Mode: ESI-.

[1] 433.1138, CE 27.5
209.0088	100	C9H5O6-
208.0011	91
165.0192	64	C8H5O4-
137.0244	48	C7H5O3-
178.9985	14
163.0036	11
433.1149	11	precursor
109.0295	10	C6H5O2-
164.0114	10
59.0138	9	C2H3O2-
206.9932	6
210.0124	5
180.0061	4
139.0038	4
Annotation: C21H21O10-; most likely C21H22O10 as [M-H]-. No structure assigned.

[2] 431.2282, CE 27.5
59.0138	100	C2H3O2-
191.0560	24
257.0818	8
161.0452	6	C6H9O5-
371.2068	6
71.0138	6	C3H3O2-
85.0295	5	C4H5O2-
101.0244	4	C4H5O3-
96.9602	4
Annotation: Level 3: related to the [M+HCOO]- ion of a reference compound, CC(=O)C=CC1C(C)CC(OC2OC(CO)C(O)C(O)C2O)CC1(C)C, with +CH2 (+14.0157 Da). 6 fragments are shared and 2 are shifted. That gives C20H34O7 ([M+HCOO]-). Probably one more CH2 (methylated form or homolog); the site is not known. Treat the relationship as a lead only. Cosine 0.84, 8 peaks.

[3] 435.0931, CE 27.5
435.0928	100	precursor
168.0064	68	C7H4O5-•
125.0245	62	C6H5O3-
149.9958	40
124.0167	24	C6H4O3-•
121.0295	10	C7H5O2-
123.0089	8
169.0134	6
59.0138	5	C2H3O2-
417.0842	5	C20H17O10-
191.0559	4	C7H11O6-
151.0035	4
69.0344	4	C4H5O-
313.0564	4	C13H13O9-
97.0295	3	C5H5O2-
137.0245	3	C7H5O3-
Annotation: C20H19O11-; most likely C20H20O11 as [M-H]-. No structure assigned.

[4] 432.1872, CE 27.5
59.0138	100	C2H3O2-
61.9883	87
271.0610	26
71.0138	13	C3H3O2-
151.0036	12
101.0243	9	C4H5O3-
119.0501	8	C8H7O-
89.0244	8	C3H5O3-
191.0558	6	C7H11O6-
113.0243	6	C5H5O3-
60.0171	5
161.0457	5	C6H9O5-
73.0294	5	C3H5O2-
372.2109	5
85.0296	4	C4H5O2-
119.0351	4	C4H7O4-
Annotation: Best ion formula, uncertain: C19H30NO10-.

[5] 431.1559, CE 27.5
59.0138	100	C2H3O2-
209.0820	14	C11H13O4-
161.0244	13
179.0349	10
135.0451	5
194.0583	5
176.0477	4
Annotation: C17H24O9, [M+CH3COO]-: Syringin or an isomer (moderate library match). COc1cc(C=CCO)cc(OC)c1OC1OC(CO)C(O)C(O)C1O. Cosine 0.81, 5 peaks.

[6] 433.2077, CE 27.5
433.2070	100	precursor
75.0087	87	C2H3O3-
213.1496	30	C12H21O3-
59.0138	25	C2H3O2-
237.0613	19	C8H13O8-
183.1389	16	C11H19O2-
71.0138	15	C3H3O2-
101.0244	9	C4H5O3-
191.0560	6	C7H11O6-
219.0507	6	C8H11O7-
195.1388	5	C12H19O2-
85.0294	5	C4H5O2-
73.0295	4	C3H5O2-
113.0246	4	C5H5O3-
89.0243	4	C3H5O3-
Annotation: C20H33O10-; most likely C20H34O10 as [M-H]-. No structure assigned.

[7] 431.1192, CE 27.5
137.0244	100	C7H5O3-
93.0346	52	C6H5O-
431.1152	18
59.0138	15	C2H3O2-
125.0244	11	C6H5O3-
168.0063	9
101.0243	8	C4H5O3-
69.0345	8	C4H5O-
71.0138	7	C3H3O2-
191.0561	5	C7H11O6-
149.9959	5
73.0294	5	C3H5O2-
169.0141	5	C7H5O5-
138.0276	5
179.0352	4	C9H7O4-
89.0243	4	C3H5O3-
Annotation: C18H23O12-; most likely C18H24O12 as [M-H]-. No structure assigned.
Candidates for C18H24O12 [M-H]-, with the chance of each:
  O=C(OC1OC(COC2OCC(O)C(O)C2O)C(O)C(O)C1O)c1ccc(O)cc1 (in silico) (0.06)
  O=C(O)c1ccc(OC2OC(COC3OCC(O)(CO)C3O)C(O)C(O)C2O)cc1 (0.04)
  Apiosylglucosyl 4-hydroxybenzoate, O=C(OC1OC(COC2OCC(O)(CO)C2O)C(O)C(O)C1O)c1ccc(O)cc1 (0.04)
  O=C(O)c1ccc(OC2OC(COC3OCC(O)C(O)C3O)C(O)C(O)C2O)cc1 (in silico) (0.03)
  not listed (0.83)

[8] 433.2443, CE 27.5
59.0138	100	C2H3O2-
61.9882	6
Annotation: The ion is C21H37O9-.

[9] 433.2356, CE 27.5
152.9958	100	C3H6O5P-
78.9590	73	O3P-
433.2360	11	precursor
96.9696	5	H2O4P-
Annotation: C21H38O7P-; most likely C21H39O7P as [M-H]-. No structure assigned.

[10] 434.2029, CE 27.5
61.9883	100
59.0138	15	C2H3O2-
191.0563	10	C7H11O6-
Annotation: Formula only (level 4): ion C19H32NO10-; adduct uncertain.

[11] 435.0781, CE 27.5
273.0463	100	C7H13O11-
375.0567	83	C14H15O12-
191.0560	63	C7H11O6-
219.0147	46	C7H7O8-
435.0782	40	precursor
393.0675	34	C14H17O13-
195.0147	26	C5H7O8-
201.0042	20	C7H5O7-
175.0249	19	C6H7O6-
217.0355	16	C8H9O7-
376.0591	15
243.0147	15	C9H7O8-
289.0207	12	C10H9O10-
173.0458	12	C7H9O5-
85.0295	12	C4H5O2-
168.9992	12	C3H5O8-
274.0487	12
394.0720	7
Annotation: Best ion formula, uncertain: C16H19O14-.

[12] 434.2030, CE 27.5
61.9883	100
59.0138	54	C2H3O2-
153.0194	33	C7H5O4-
137.0244	32	C7H5O3-
109.0295	25	C6H5O2-
93.0346	22	C6H5O-
191.0560	18	C7H11O6-
315.0715	8
60.0170	5
Annotation: Best ion formula, uncertain: C19H32NO10-.

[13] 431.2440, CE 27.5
145.0295	100	C9H5O2-
431.2437	26	precursor
119.0503	26	C8H7O-
163.0401	19	C9H7O3-
117.0347	18	C8H5O-
285.2070	8	C16H29O4-
59.0138	6	C2H3O2-
146.0328	5
Annotation: C25H35O6-; most likely C25H36O6 as [M-H]-. No structure assigned.

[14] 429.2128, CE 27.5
59.0138	100	C2H3O2-
89.0244	15	C3H5O3-
71.0138	11	C3H3O2-
101.0245	5	C4H5O3-
119.0349	5	C4H7O4-
Annotation: C21H33O9-; most likely C21H34O9 as [M-H]-. No structure assigned.

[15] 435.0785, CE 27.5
273.0463	100	C7H13O11-
375.0566	76	C14H15O12-
191.0560	65	C7H11O6-
219.0148	52	C7H7O8-
435.0775	35	precursor
393.0674	32	C14H17O13-
195.0148	26	C5H7O8-
175.0250	24	C6H7O6-
201.0043	21	C7H5O7-
243.0147	15	C9H7O8-
289.0199	14	C10H9O10-
376.0582	14
168.9991	13	C3H5O8-
274.0483	12
96.9696	12
217.0354	12	C8H9O7-
85.0294	10	C4H5O2-
173.0456	10	C7H9O5-
Annotation: Best ion formula, uncertain: C16H19O14-.

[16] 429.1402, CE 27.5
161.0243	100	C9H5O3-
429.1417	62	precursor
133.0295	31	C8H5O2-
315.0719	30	C13H15O9-
108.0217	21	C6H4O2-•
191.0560	21	C7H11O6-
152.0114	20	C7H4O4-•
135.0452	19	C8H7O2-
109.0297	10	C6H5O2-
153.0195	10	C7H5O4-
179.0349	8	C9H7O4-
59.0138	8	C2H3O2-
71.0136	6	C3H3O2-
162.0278	6
85.0295	5	C4H5O2-
353.0868	5
Annotation: C19H25O11-; most likely C19H26O11 as [M-H]-. No structure assigned.

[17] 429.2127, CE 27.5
59.0138	100	C2H3O2-
89.0244	33	C3H5O3-
71.0138	26	C3H3O2-
205.1232	20	C13H17O2-
249.1131	18	C14H17O4-
119.0350	14	C4H7O4-
101.0244	13	C4H5O3-
161.1334	11	C12H17-
113.0245	10	C5H5O3-
85.0295	5	C4H5O2-
Annotation: C21H33O9-; most likely C21H34O9 as [M-H]-. No structure assigned.

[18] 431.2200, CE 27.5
152.9958	100	C3H6O5P-
78.9590	75	O3P-
431.2197	9	precursor
96.9696	6	H2O4P-
Annotation: [M-H]- of LPA 18:3, C21H37O7P.

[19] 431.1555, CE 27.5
59.0138	100	C2H3O2-
89.0244	11	C3H5O3-
125.0244	9	C6H5O3-
71.0138	8	C3H3O2-
168.0065	8
101.0243	4	C4H5O3-
153.0199	4	C7H5O4-
169.0145	4	C7H5O5-
Annotation: The ion is C19H27O11-.

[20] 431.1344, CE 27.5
191.0560	100	C7H11O6-
257.0817	27	C15H13O4-
59.0138	22	C2H3O2-
431.1344	17	precursor
85.0295	11	C4H5O2-
93.0346	10	C6H5O-
213.0921	8	C14H13O2-
173.0454	5	C7H9O5-
192.0597	4
87.0087	4	C3H3O3-
Annotation: C22H23O9-; most likely C22H24O9 as [M-H]-. No structure assigned.

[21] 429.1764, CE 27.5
59.0138	100	C2H3O2-
249.1130	87	C14H17O4-
205.1231	70	C13H17O2-
89.0245	64	C3H5O3-
71.0138	45	C3H3O2-
161.1334	42
101.0244	32	C4H5O3-
119.0350	26	C4H7O4-
113.0245	19	C5H5O3-
429.1759	14	precursor
85.0295	9	C4H5O2-
250.1158	9
99.0453	6	C5H7O2-
187.1136	5
206.1260	5
72.9930	5
161.0454	5	C6H9O5-
179.0561	4
Annotation: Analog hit: 12:4+3O fatty acyl hexoside | O=C(O)CC1CCC(=O)C1CC=CCCOC1OC(CO)C(O)C(O)C1O | [M-H]- | delta +42.0106 | +C2H2O. 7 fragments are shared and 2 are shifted. Likely C20H30O10, observed as [M-H]-. The formula is firmer than the structure. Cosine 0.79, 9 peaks.

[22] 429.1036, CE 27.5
315.0721	100	C13H15O9-
152.0115	55	C7H4O4-•
108.0217	55	C6H4O2-•
109.0295	49	C6H5O2-
153.0194	46	C7H5O4-
161.0243	33	C9H5O3-
135.0452	18	C8H7O2-
59.0138	10	C2H3O2-
133.0295	10	C8H5O2-
191.0558	9	C7H11O6-
316.0739	8
179.0348	8	C9H7O4-
71.0138	8	C3H3O2-
113.0243	7	C5H5O3-
85.0295	5	C4H5O2-
101.0242	5	C4H5O3-
Annotation: C18H21O12-; most likely C18H22O12 as [M-H]-. No structure assigned.
Candidates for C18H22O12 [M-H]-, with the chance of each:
  O=C1OCC2(O)COC(OC3C(Oc4ccc(O)c1c4)OC(CO)C(O)C3O)C2O (in silico) (0.11)
  not listed (0.89)

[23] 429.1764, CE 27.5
59.0138	100	C2H3O2-
249.1131	81	C14H17O4-
205.1233	68	C13H17O2-
89.0244	59	C3H5O3-
71.0138	52	C3H3O2-
119.0351	26	C4H7O4-
101.0244	24	C4H5O3-
161.1335	21
429.1769	19	precursor
113.0245	19	C5H5O3-
85.0295	9	C4H5O2-
179.0560	8
99.0452	7	C5H7O2-
143.0349	5	C6H7O4-
250.1161	5
187.1128	5
206.1263	5
161.0457	4	C6H9O5-
Annotation: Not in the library, but it fragments like 12:4+3O fatty acyl hexoside (O=C(O)CC1CCC(=O)C1CC=CCCOC1OC(CO)C(O)C(O)C1O) offset by +42.0106 = +C2H2O. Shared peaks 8, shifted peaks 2. Likely C20H30O10, observed as [M-H]-. Likely change: an acetyl group added. The scaffold is a hypothesis. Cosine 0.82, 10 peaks.

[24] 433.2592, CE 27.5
145.0295	100	C9H5O2-
433.2590	35	precursor
119.0503	26	C8H7O-
163.0401	19	C9H7O3-
117.0347	18	C8H5O-
287.2231	9	C16H31O4-
146.0333	5
59.0138	5	C2H3O2-
Annotation: C25H37O6-; most likely C25H38O6 as [M-H]-. No structure assigned.
Candidates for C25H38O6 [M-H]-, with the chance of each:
  O=C(O)CCCCCCCC(O)CCCCCCCOC(=O)C=Cc1ccc(O)cc1 (in silico) (0.04)
  O=C(O)CCCCCCCCC(O)CCCCCCOC(=O)C=Cc1ccc(O)cc1 (in silico) (0.04)
  O=C(O)CCCCCCCCC(CCCCCCO)OC(=O)C=Cc1ccc(O)cc1 (in silico) (0.03)
  not listed (0.89)

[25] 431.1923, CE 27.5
251.1287	100	C14H19O4-
59.0138	42	C2H3O2-
207.1389	28	C13H19O2-
99.0452	26	C5H7O2-
431.1909	24	precursor
89.0244	22	C3H5O3-
71.0138	19	C3H3O2-
252.1323	10
101.0245	9	C4H5O3-
113.0245	7	C5H5O3-
285.0401	7
189.1282	6
119.0349	6	C4H7O4-
255.0302	6
85.0296	5	C4H5O2-
284.0328	5
191.0561	4
Annotation: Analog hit: 12:4+3O fatty acyl hexoside | O=C(O)CC1CCC(=O)C1CC=CCCOC1OC(CO)C(O)C(O)C1O | [M-H]- | delta +44.0262 | +C2H4O. (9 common, 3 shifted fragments) That gives C20H32O10 ([M-H]-). The scaffold is a hypothesis. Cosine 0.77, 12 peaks.

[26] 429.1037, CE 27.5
153.0193	100	C7H5O4-
108.0217	44	C6H4O2-•
109.0296	44	C6H5O2-
429.1039	29	precursor
152.0115	28	C7H4O4-•
195.0297	5	C9H7O5-
Annotation: C18H21O12-; most likely C18H22O12 as [M-H]-. No structure assigned.

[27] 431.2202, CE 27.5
152.9959	100	C3H6O5P-
78.9590	63	O3P-
96.9697	6	H2O4P-
431.2192	5	precursor
171.0063	5	C3H8O6P-
Annotation: [M-H]- of LPA 18:3, C21H37O7P.

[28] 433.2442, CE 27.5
59.0138	100	C2H3O2-
271.1913	8	C15H27O4-
191.0560	6	C7H11O6-
61.9883	5
433.2452	5	precursor
Annotation: The ion is C21H37O9-.

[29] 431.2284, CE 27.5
59.0138	100	C2H3O2-
191.0560	26
257.0815	7
71.0138	6	C3H3O2-
101.0244	6	C4H5O3-
161.0454	5	C6H9O5-
371.2073	5	C19H31O7-
85.0294	5	C4H5O2-
Annotation: Level 3: related to the [M+HCOO]- ion of a known compound, CC(=O)C=CC1C(C)CC(OC2OC(CO)C(O)C(O)C2O)CC1(C)C, with +CH2 (+14.0157 Da). (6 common, 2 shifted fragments) That gives C20H34O7 ([M+HCOO]-). Most simply one more CH2 (methylated form or homolog), position undetermined. The formula is firmer than the structure. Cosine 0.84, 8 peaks.

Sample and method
Organism listed for the study: Nyssa sinensis
Instrument: Q Exactive
Dataset: Reference metabolome of Nyssa sinensis, several tissues, redundant spectra removed
